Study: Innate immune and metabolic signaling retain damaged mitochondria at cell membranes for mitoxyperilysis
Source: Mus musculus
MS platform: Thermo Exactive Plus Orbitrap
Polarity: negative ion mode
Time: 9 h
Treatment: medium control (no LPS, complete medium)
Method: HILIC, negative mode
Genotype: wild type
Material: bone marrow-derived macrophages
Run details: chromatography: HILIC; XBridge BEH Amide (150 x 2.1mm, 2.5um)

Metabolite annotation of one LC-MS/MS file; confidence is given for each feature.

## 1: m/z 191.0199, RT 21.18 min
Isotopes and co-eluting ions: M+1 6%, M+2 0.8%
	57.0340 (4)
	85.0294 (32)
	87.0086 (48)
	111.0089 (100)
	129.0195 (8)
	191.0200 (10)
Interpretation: [M-H]-, C6H8O7, O=C(O)CC(O)(CC(=O)O)C(=O)O, Citric acid [level 2]

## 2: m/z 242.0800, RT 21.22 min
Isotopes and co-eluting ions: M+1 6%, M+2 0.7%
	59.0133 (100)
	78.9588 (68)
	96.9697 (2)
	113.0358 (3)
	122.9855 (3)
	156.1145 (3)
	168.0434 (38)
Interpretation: Ion formula C7H17NO6P-; adduct and structure open.

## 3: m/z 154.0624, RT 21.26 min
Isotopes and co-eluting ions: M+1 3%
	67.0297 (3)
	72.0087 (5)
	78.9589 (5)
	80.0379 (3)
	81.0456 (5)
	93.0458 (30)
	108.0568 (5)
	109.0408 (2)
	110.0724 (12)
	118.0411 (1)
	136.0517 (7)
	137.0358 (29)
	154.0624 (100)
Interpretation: Neutral formula C6H9N3O2 ([M-H]-); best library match histidine, SMILES O=C(O)C(N)Cc1cnc[nH]1. No standard was run, so an isomer is possible.

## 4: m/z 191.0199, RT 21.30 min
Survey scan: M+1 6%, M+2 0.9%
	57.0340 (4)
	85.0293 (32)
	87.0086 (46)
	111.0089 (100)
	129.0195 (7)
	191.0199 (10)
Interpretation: C6H8O7, seen as [M-H]-. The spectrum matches Citric acid, O=C(O)CC(O)(CC(=O)O)C(=O)O (MSI level 2). No standard was run, so an isomer is possible.

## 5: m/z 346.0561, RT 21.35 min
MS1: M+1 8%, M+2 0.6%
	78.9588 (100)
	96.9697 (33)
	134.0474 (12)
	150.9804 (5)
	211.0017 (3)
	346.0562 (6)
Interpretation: Neutral formula C10H14N5O7P ([M-H]-); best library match adenosine 5'-monophosphate, SMILES c12ncnc(N)c1ncn2C1OC(COP(=O)(O)O)C(O)C1O. Alternative with the same formula: 2'-Deoxyguanosine 5'-monophosphate (Nc1nc(=O)c2ncn(C3CC(O)C(COP(=O)(O)O)O3)c2[nH]1).

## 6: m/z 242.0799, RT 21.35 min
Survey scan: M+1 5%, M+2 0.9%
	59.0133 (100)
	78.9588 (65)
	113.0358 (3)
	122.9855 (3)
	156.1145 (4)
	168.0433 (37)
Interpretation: Ion formula C7H17NO6P-; adduct and structure open.

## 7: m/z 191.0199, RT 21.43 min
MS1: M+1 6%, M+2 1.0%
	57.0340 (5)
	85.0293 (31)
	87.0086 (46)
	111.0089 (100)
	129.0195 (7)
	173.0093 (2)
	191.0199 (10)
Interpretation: Putatively Citric acid (C6H8O7, [M-H]-): O=C(O)CC(O)(CC(=O)O)C(=O)O Stereochemistry is not determined.

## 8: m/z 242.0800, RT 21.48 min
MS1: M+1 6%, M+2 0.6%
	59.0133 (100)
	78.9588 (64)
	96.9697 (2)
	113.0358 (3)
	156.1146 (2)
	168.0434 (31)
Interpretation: Ion formula C7H17NO6P-; adduct and structure open.

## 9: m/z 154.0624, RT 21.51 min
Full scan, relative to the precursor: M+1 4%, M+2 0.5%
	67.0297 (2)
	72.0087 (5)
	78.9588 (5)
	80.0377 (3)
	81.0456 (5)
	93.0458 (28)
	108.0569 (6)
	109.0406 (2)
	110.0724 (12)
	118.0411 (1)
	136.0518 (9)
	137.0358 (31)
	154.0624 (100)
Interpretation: histidine, C6H9N3O2, [M-H]-, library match (level 2). SMILES NC(Cc1cnc[nH]1)C(=O)O Regioisomers cannot be ruled out by MS2.

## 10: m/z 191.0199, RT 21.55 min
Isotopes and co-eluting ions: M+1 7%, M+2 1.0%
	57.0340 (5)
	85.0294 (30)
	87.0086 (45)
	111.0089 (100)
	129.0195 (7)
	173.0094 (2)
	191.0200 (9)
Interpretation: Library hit: Citric acid; C6H8O7; [M-H]-; O=C(O)CC(O)(CC(=O)O)C(=O)O.

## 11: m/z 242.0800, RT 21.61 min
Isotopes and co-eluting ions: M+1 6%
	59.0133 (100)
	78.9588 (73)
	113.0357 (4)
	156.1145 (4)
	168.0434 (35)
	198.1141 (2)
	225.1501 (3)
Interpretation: Ion formula C7H17NO6P-; adduct and structure open.

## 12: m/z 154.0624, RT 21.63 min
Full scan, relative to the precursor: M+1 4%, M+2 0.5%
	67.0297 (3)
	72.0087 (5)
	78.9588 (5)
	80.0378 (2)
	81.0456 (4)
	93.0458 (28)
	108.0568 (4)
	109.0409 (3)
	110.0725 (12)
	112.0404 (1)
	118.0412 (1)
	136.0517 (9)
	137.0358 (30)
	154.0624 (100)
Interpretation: Neutral formula C6H9N3O2 ([M-H]-); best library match histidine, SMILES NC(Cc1cnc[nH]1)C(=O)O.

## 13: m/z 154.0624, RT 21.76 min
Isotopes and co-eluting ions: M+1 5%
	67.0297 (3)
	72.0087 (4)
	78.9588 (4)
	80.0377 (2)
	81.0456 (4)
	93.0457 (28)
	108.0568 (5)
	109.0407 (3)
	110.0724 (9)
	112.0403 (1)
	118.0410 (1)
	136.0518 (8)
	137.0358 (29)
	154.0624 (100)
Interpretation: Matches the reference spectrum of histidine. Formula C6H9N3O2, ion [M-H]-, structure NC(Cc1cnc[nH]1)C(=O)O. No standard was run, so an isomer is possible.

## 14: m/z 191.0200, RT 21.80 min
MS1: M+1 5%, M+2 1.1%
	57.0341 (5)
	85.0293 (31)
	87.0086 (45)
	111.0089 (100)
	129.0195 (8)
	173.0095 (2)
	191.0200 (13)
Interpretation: Level 2: Citric acid | C6H8O7 | [M-H]- | O=C(O)CC(O)(CC(=O)O)C(=O)O Stereochemistry is not determined.

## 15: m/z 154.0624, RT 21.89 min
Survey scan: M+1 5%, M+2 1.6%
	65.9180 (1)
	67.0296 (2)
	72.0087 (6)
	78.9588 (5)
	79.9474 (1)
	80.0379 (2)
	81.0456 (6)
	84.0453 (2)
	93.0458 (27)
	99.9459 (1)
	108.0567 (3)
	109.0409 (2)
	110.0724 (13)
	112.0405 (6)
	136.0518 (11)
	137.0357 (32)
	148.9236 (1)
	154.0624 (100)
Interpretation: Neutral formula C6H9N3O2 ([M-H]-); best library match histidine, SMILES NC(Cc1cnc[nH]1)C(=O)O. Isomers are not excluded.

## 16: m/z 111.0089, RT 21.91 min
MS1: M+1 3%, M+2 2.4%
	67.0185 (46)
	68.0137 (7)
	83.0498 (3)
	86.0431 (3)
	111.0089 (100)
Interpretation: C5H3O3-; most likely C5H4O3 as [M-H]-. No structure assigned.
Structure candidates for C5H4O3 [M-H]-, most likely first: 3-Furoic acid, O=C(O)c1ccoc1: 0.14; 2-Furoic acid, O=C(O)c1ccco1: 0.08; 5-oxo-2H-furan-3-carbaldehyde, O=CC1=CC(=O)OC1: 0.05; Itaconic anhydride, C=C1CC(=O)OC1=O: 0.04; other: 0.69

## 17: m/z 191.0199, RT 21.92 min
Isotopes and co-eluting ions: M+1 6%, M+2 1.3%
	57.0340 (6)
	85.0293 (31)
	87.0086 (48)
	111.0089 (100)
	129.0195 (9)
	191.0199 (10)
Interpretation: [M-H]-, C6H8O7, O=C(O)CC(O)(CC(=O)O)C(=O)O, Citric acid [level 2] Isomers are not excluded.

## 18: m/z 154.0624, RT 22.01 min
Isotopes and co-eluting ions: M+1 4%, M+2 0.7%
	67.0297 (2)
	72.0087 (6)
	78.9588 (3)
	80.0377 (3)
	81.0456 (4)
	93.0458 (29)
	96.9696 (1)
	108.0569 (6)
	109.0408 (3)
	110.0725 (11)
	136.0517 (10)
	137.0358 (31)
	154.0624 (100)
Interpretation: [M-H]-, C6H9N3O2, NC(Cc1cnc[nH]1)C(=O)O, histidine [level 2]

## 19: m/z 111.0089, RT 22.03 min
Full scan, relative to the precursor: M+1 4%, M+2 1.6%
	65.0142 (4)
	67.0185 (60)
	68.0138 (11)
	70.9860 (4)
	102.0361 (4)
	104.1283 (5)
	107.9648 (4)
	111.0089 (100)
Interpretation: C5H3O3-; most likely C5H4O3 as [M-H]-. No structure assigned.
Structure candidates for C5H4O3 [M-H]-, most likely first: 3-Furoic acid, O=C(O)c1ccoc1: 0.33; 2-Furoic acid, O=C(O)c1ccco1: 0.08; 5-oxo-2H-furan-3-carbaldehyde, O=CC1=CC(=O)OC1: 0.05; other: 0.54

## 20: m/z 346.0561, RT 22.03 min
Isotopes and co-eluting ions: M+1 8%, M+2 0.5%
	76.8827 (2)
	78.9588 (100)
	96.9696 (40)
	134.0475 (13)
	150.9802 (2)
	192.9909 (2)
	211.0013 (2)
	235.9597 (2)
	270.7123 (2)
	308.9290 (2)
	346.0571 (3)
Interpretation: [M-H]- of adenosine 5'-monophosphate (C10H14N5O7P); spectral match. Nc1ncnc2c1ncn2C1OC(COP(=O)(O)O)C(O)C1O Could also be 3'-AMP (Nc1ncnc2c1ncn2C1OC(CO)C(OP(=O)(O)O)C1O).

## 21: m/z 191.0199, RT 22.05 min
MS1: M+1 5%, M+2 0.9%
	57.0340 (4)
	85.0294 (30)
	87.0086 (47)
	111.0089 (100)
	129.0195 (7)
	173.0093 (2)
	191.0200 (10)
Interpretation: [M-H]- of Citric acid (C6H8O7); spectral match. O=C(O)CC(O)(CC(=O)O)C(=O)O

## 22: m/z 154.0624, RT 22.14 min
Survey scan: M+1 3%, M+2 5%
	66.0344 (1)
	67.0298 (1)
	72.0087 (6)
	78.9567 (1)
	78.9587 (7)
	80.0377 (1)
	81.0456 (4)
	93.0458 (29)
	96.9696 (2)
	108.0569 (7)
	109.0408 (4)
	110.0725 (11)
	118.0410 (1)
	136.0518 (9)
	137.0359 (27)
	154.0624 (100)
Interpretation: [M-H]-, C6H9N3O2, NC(Cc1cnc[nH]1)C(=O)O, histidine [level 2] Stereochemistry is not determined.
